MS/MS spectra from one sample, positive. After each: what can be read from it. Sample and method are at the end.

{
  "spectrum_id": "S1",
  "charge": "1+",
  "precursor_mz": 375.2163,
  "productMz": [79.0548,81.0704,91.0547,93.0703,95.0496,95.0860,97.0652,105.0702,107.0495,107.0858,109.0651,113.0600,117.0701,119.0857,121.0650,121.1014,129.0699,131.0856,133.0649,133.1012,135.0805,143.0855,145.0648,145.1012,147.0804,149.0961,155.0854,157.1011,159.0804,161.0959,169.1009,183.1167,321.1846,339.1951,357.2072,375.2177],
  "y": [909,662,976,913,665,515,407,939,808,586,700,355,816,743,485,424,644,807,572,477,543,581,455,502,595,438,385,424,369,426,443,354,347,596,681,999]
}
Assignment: Composition C22H31O5+; not identified further. Confidence 1.00. RT 6.4 min.
Assigned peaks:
  79.0548 C6H7+
  81.0704 C6H9+
  91.0547 C7H7+
  93.0703 C7H9+
  95.0496 C6H7O+
  95.0860 C7H11+
  97.0652 C6H9O+
  105.0702 C8H9+
  107.0495 C7H7O+
  107.0858 C8H11+
  109.0651 C7H9O+
  113.0600 C6H9O2+
  117.0701 C9H9+
  119.0857 C9H11+
  121.0650 C8H9O+
  121.1014 C9H13+
  129.0699 C10H9+
  131.0856 C10H11+
  133.0649 C9H9O+
  133.1012 C10H13+
  135.0805 C9H11O+
  143.0855 C11H11+
  145.0648 C10H9O+
  145.1012 C11H13+
  147.0804 C10H11O+
  149.0961 C10H13O+
  155.0854 C12H11+
  157.1011 C12H13+
  159.0804 C11H11O+
  161.0959 C11H13O+
  169.1009 C13H13+
  183.1167 C14H15+
  321.1846 C22H25O2+
  339.1951 C22H27O3+
  357.2072 C22H29O4+
  375.2177 precursor

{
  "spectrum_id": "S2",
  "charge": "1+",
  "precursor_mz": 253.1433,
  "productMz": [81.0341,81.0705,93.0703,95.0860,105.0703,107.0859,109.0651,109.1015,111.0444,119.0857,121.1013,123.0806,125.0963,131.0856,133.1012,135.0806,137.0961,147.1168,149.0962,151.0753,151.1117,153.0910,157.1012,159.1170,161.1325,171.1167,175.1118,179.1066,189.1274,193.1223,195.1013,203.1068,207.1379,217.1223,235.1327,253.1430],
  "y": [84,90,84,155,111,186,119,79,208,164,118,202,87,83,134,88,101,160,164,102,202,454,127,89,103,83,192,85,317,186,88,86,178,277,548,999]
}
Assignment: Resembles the [M+H-H2O]+ spectrum of artemisinin (CC1CCC2C(C)C(=O)OC3OC4(C)CCC1C32OO4, m/z 265.1434); the precursor differs by -C. (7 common, 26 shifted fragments) Ion formula C14H21O4+. The scaffold is a hypothesis. RT 6.4 min.
Assigned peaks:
  81.0705 C6H9+
  93.0703 C7H9+
  95.0860 C7H11+
  105.0703 C8H9+
  107.0859 C8H11+
  109.0651 C7H9O+
  109.1015 C8H13+
  119.0857 C9H11+
  121.1013 C9H13+
  123.0806 C8H11O+
  131.0856 C10H11+
  133.1012 C10H13+
  135.0806 C9H11O+
  137.0961 C9H13O+
  147.1168 C11H15+
  149.0962 C10H13O+
  151.0753 C9H11O2+
  151.1117 C10H15O+
  153.0910 C9H13O2+
  159.1170 C12H15+
  161.1325 C12H17+
  171.1167 C13H15+
  175.1118 C12H15O+
  179.1066 C11H15O2+
  189.1274 C13H17O+
  193.1223 C12H17O2+
  195.1013 C11H15O3+
  207.1379 C13H19O2+
  217.1223 C14H17O2+
  235.1327 C14H19O3+
  253.1430 precursor

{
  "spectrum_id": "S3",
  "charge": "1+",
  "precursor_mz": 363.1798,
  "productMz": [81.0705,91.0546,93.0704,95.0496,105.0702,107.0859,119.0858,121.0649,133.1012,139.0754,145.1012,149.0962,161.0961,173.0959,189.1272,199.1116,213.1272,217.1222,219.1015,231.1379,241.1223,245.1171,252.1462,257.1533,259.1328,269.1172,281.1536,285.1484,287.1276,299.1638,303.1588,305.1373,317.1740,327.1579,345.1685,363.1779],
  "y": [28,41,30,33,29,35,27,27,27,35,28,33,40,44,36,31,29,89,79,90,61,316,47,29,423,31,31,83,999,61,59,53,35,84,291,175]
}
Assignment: Ion C20H27O6+, likely [M+H]+ of C20H26O6; structure open. Confidence 0.77. RT 6.4 min.
Assigned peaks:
  91.0546 C7H7+
  161.0961 C11H13O+
  173.0959 C12H13O+
  217.1222 C14H17O2+
  219.1015 C13H15O3+
  231.1379 C15H19O2+
  241.1223 C16H17O2+
  245.1171 C15H17O3+
  259.1328 C16H19O3+
  285.1484 C18H21O3+
  287.1276 C17H19O4+
  299.1638 C19H23O3+
  303.1588 C18H23O4+
  363.1779 precursor

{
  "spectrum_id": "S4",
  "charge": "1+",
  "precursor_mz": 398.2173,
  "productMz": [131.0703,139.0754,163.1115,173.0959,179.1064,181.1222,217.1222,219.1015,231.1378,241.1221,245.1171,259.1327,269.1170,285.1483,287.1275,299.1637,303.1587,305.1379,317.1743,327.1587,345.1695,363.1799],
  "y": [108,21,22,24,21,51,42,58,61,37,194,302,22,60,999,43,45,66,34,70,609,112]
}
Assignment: Ion C20H32NO7+, likely [M+NH4]+ of C20H28O7; structure open. Confidence 0.98. RT 6.4 min.
Assigned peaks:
  131.0703 C6H11O3+
  181.1222 C11H17O2+
  217.1222 C14H17O2+
  219.1015 C13H15O3+
  231.1378 C15H19O2+
  285.1483 C18H21O3+
  287.1275 C17H19O4+
  299.1637 C19H23O3+
  303.1587 C18H23O4+
  305.1379 C17H21O5+
  327.1587 C20H23O4+
  345.1695 C20H25O5+
  363.1799 C20H27O6+

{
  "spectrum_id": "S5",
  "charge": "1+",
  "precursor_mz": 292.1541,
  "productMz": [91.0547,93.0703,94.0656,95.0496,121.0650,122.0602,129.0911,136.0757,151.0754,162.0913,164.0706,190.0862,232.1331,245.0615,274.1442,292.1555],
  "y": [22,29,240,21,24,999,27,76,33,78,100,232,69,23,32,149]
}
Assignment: Composition C16H22NO4+; not identified further. Confidence 1.00. RT 6.5 min.
Assigned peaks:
  94.0656 C6H8N+
  122.0602 C7H8NO+
  136.0757 C8H10NO+
  162.0913 C10H12NO+
  164.0706 C9H10NO2+
  190.0862 C11H12NO2+
  232.1331 C14H18NO2+
  292.1555 precursor

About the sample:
Study organism: Lingulodinium
Instrument: Q Exactive
Material: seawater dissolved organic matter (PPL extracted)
Setting: coastal pier, red tide bloom
Method: positive mode
Title: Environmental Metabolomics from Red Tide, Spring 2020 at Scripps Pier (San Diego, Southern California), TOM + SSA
